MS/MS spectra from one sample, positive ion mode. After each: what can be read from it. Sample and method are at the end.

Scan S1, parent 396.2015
strong (>30%): 105.010 315.159 [C19H23O4+ (CH7NO3 lost)] 333.170 [C19H25O5+ (CH5NO2 lost)] 343.154 [C20H23O5+ (2 H2O + NH3 lost)] 361.165 [C20H25O6+ (H2O + NH3 lost)] 379.176 [C20H27O7+ (NH3 lost)]
medium (5-30%): 93.070 [C7H9+] 110.096 119.085 [C9H11+] 166.123 [C10H16NO+] 255.138 [C17H19O2+] 269.154 [C18H21O2+] 271.169 [C18H23O2+] 273.147 283.134 [C18H19O3+] 287.128 [C17H19O4+] 287.165 [C18H23O3+] 297.149 [C19H21O3+ (CH9NO4 lost)] 301.108 [C17H17O5+ (C3H13NO2 lost)] 301.144 [C18H21O4+ (C2H9NO3 lost)] 319.155 [C18H23O5+ (C2H7NO2 lost)] 329.139 [C19H21O5+ (CH9NO2 lost)] 333.133 [C18H21O6+ (C2H9NO lost)] 347.150 [C19H23O6+ (CH7NO lost)] 360.151 361.127 378.152 379.137
Assignment: C20H30NO7+; most likely C20H26O7 as [M+NH4]+. No structure assigned. Estimated probability 0.96. Retention 6.5 min.

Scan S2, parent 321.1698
strong (>30%): 171.117 [C13H15+] 173.096 [C12H13O+] 173.133 [C13H17+] 187.112 [C13H15O+] 215.107 [C14H15O2+] 215.142 [C15H19O+] 229.123 [C15H17O2+ (C3H8O3 lost)] 243.138 [C16H19O2+ (C2H6O3 lost)] 257.154 [C17H21O2+ (CH2O2 + H2O lost)] 261.149 [C16H21O3+ (C2H4O2 lost)] 275.129 [C16H19O4+ (C2H6O lost)] 275.164 [C17H23O3+ (CH2O2 lost)] 285.149 [C18H21O3+ (2 H2O lost)] 303.123 303.159 [C18H23O4+ (H2O lost)] 321.170 [C18H25O5+ (precursor)]
medium (5-30%): 107.085 [C8H11+] 119.085 [C9H11+] 133.101 [C10H13+] 145.101 [C11H13+] 157.101 [C12H13+] 159.117 [C12H15+] 201.091 [C13H13O2+] 201.128 [C14H17O+] 217.122 [C14H17O2+] 243.102 [C15H15O3+ (C3H10O2 lost)] 257.118 [C16H17O3+ (C2H8O2 lost)] 261.113 [C15H17O4+ (C3H8O lost)]
Assignment: C18H25O5+; most likely C18H24O5 as [M+H]+. No structure assigned. Estimated probability 0.89. Retention 6.5 min.

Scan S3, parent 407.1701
strong (>30%): 123.080 [C8H11O+] 157.101 [C12H13+] 173.096 [C12H13O+] 189.091 [C12H13O2+] 199.111 [C14H15O+] 211.113 [C15H15O+] 215.107 [C14H15O2+] 225.128 [C16H17O+] 229.123 [C15H17O2+] 243.101 [C15H15O3+] 243.138 [C16H19O2+] 245.117 [C15H17O3+] 253.123 [C17H17O2+] 257.117 [C16H17O3+] 267.138 [C18H19O2+] 271.133 [C17H19O3+] 285.113 [C17H17O4+] 285.149 [C18H21O3+] 299.164 [C19H23O3+] 303.159 [C18H23O4+] 313.144 [C19H21O4+ (C2H6O4 lost)] 327.160 [C20H23O4+ (CH4O4 lost)] 331.154 [C19H23O5+ (C2H4O3 lost)] 345.170 [C20H25O5+ (CH2O3 lost)] 359.150 [C20H23O6+ (CH4O2 lost)] 363.181 [C20H27O6+ (CO2 lost)] 373.165 391.176
Assignment: Best ion formula, uncertain: C21H27O8+. Estimated probability 0.72. Retention 6.5 min.

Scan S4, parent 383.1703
strong (>30%): 107.086 [C8H11+] 119.085 [C9H11+] 157.101 [C12H13+] 171.117 [C13H15+] 189.091 [C12H13O2+] 199.112 [C14H15O+] 201.128 [C14H17O+] 203.106 [C13H15O2+] 213.128 [C15H17O+] 217.086 [C13H13O3+] 217.122 [C14H17O2+] 227.107 231.101 [C14H15O3+] 231.138 [C15H19O2+] 241.123 [C16H17O2+] 245.117 [C15H17O3+] 259.133 [C16H19O3+] 273.116 273.149 [C17H21O3+] 287.129 [C17H19O4+ (C2H8O4 lost)] 301.144 [C18H21O4+ (CH6O4 lost)] 305.139 [C17H21O5+ (C2H6O3 lost)] 319.154 [C18H23O5+ (CH2O2 + H2O lost)] 337.165 [C18H25O6+ (CH2O2 lost)] 347.147 348.152 365.159 [C19H25O7+ (H2O lost)] 366.162
Assignment: C19H27O8+; most likely C19H26O8 as [M+H]+. No structure assigned. Estimated probability 0.98. Retention 6.5 min.

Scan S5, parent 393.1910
strong (>30%): 157.101 [C12H13+] 171.117 [C13H15+] 213.091 [C14H13O2+] 213.127 [C15H17O+] 227.107 [C15H15O2+] 227.143 [C16H19O+] 229.123 [C15H17O2+] 241.122 [C16H17O2+] 255.139 [C17H19O2+] 269.118 269.154 [C18H21O2+] 283.133 [C18H19O3+] 287.130 287.162 297.149 [C19H21O3+ (C2H8O4 lost)] 311.128 [C19H19O4+ (C2H10O3 lost)] 311.165 [C20H23O3+ (CH6O4 lost)] 315.123 [C18H19O5+ (C3H10O2 lost)] 315.159 [C19H23O4+ (C2H6O3 lost)] 329.138 [C19H21O5+ (C2H8O2 lost)] 329.174 [C20H25O4+ (CH2O2 + H2O lost)] 333.170 [C19H25O5+ (C2H4O2 lost)] 347.149 [C19H23O6+ (C2H6O lost)] 347.183 357.170 [C21H25O5+ (2 H2O lost)] 375.143 375.181 [C21H27O6+ (H2O lost)] 393.192 [C21H29O7+ (precursor)]
Assignment: C21H29O7+; most likely C21H28O7 as [M+H]+. No structure assigned. Estimated probability 0.90. Retention 6.5 min.

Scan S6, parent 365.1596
strong (>30%): 133.101 [C10H13+] 145.101 [C11H13+] 157.101 [C12H13+] 169.061 171.117 [C13H15+] 173.096 [C12H13O+] 199.112 [C14H15O+] 203.107 [C13H15O2+] 213.128 [C15H17O+] 217.122 [C14H17O2+] 227.107 [C15H15O2+] 241.123 [C16H17O2+] 245.117 [C15H17O3+] 255.138 [C17H19O2+] 259.133 [C16H19O3+] 273.149 [C17H21O3+ (C2H4O4 lost)] 283.133 [C18H19O3+ (CH6O4 lost)] 287.128 [C17H19O4+ (C2H6O3 lost)] 287.164 [C18H23O3+ (CH2O4 lost)] 301.144 [C18H21O4+ (CH2O2 + H2O lost)] 301.180 305.139 [C17H21O5+ (C2H4O2 lost)] 319.154 [C18H23O5+ (CH2O2 lost)] 329.138 [C19H21O5+ (2 H2O lost)] 329.175 347.149 [C19H23O6+ (H2O lost)] 347.186 365.159 [C19H25O7+ (precursor)]
Assignment: Composition C19H25O7+; not identified further. Estimated probability 1.00. Retention 6.5 min.

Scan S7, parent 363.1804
strong (>30%): 157.101 [C12H13+] 171.117 [C13H15+] 257.154 [C17H21O2+] 271.169 [C18H23O2+ (C2H4O4 lost)] 281.154 [C19H21O2+ (CH6O4 lost)] 285.149 [C18H21O3+ (C2H6O3 lost)] 299.164 [C19H23O3+ (CH2O2 + H2O lost)] 317.138 [C18H21O5+ (C2H6O lost)] 317.175 [C19H25O4+ (CH2O2 lost)] 327.159 [C20H23O4+ (2 H2O lost)] 345.170 [C20H25O5+ (H2O lost)] 363.182 [C20H27O6+ (precursor)]
medium (5-30%): 119.086 [C9H11+] 159.117 [C12H15+] 169.101 [C13H13+] 173.096 [C12H13O+] 197.133 [C15H17+] 211.112 [C15H15O+] 215.107 [C14H15O2+] 229.122 [C15H17O2+] 239.143 [C17H19O+] 243.138 [C16H19O2+] 257.117 [C16H17O3+] 271.134 [C17H19O3+ (C3H8O3 lost)] 285.113 [C17H17O4+ (C3H10O2 lost)] 299.129 [C18H19O4+ (C2H8O2 lost)] 303.159 [C18H23O4+ (C2H4O2 lost)] 345.133
Assignment: Composition C20H27O6+; not identified further. Estimated probability 1.00. Retention 6.5 min.

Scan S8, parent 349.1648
strong (>30%): 243.138 [C16H19O2+] 257.154 [C17H21O2+ (C2H4O4 lost)] 271.133 [C17H19O3+ (C2H6O3 lost)] 285.149 [C18H21O3+ (CH2O2 + H2O lost)] 303.159 [C18H23O4+ (CH2O2 lost)] 313.144 [C19H21O4+ (2 H2O lost)] 331.154 [C19H23O5+ (H2O lost)] 349.165 [C19H25O6+ (precursor)]
medium (5-30%): 107.086 [C8H11+] 119.085 [C9H11+] 157.101 [C12H13+] 159.117 [C12H15+] 171.117 [C13H15+] 173.096 [C12H13O+] 173.132 [C13H17+] 183.117 [C14H15+] 185.133 [C14H17+] 187.112 [C13H15O+] 197.132 [C15H17+] 211.112 [C15H15O+] 215.107 [C14H15O2+] 225.127 [C16H17O+] 229.122 [C15H17O2+] 239.143 [C17H19O+] 267.138 [C18H19O2+ (CH6O4 lost)] 287.164 [C18H23O3+ (CH2O3 lost)] 289.144 [C17H21O4+ (C2H4O2 lost)] 331.191
Assignment: Composition C19H25O6+; not identified further. Estimated probability 1.00. Retention 6.5 min.

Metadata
Source given for the study: environmental samples
Acquired on: Q Exactive
Preparation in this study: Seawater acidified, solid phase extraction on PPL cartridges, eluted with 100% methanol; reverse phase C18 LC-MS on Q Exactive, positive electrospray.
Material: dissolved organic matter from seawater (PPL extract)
Extract: solid phase extraction (PPL), methanol
Method: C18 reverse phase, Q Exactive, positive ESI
Title: Lab ETNP 2017 and 2018
